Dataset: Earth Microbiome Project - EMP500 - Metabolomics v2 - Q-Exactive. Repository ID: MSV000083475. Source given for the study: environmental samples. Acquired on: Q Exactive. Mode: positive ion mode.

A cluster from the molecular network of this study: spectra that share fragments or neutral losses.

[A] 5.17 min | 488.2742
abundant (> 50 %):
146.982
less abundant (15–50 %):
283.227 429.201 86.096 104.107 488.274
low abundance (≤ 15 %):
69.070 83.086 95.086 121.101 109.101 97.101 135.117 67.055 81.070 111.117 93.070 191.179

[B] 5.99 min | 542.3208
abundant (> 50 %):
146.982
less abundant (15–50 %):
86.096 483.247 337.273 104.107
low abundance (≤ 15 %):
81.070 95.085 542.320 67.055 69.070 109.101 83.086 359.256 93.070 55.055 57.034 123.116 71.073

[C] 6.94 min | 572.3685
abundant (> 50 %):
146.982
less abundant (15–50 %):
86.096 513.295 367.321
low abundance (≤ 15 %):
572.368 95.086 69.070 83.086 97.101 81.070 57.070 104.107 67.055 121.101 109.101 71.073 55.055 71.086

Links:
B to C: +30.048, +C2H6
A to B: +54.047, +C4H6

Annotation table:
B: Main product ions: 483.247 C23H41NaO7P+, 337.273 C21H37O3+, 146.982 C2H5NaO4P+, 86.096 C5H12N+. C26H50NNaO7P+; most likely C26H50NO7P as [M+Na]+. No structure assigned. Likely class: Glycerophospholipids.
C: Fragment formulas: 146.982 C2H5NaO4P+, 86.096 C5H12N+. C28H56NNaO7P+; most likely C28H56NO7P as [M+Na]+. No structure assigned. Likely class: Glycerophospholipids.
A: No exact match. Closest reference: LPC 16:0 ([M+Na]+ 518.3217), shifted by -30.0470 (-C2H6). (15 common, 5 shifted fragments) Likely C22H44NO7P, observed as [M+Na]+. Treat the relationship as a lead only.
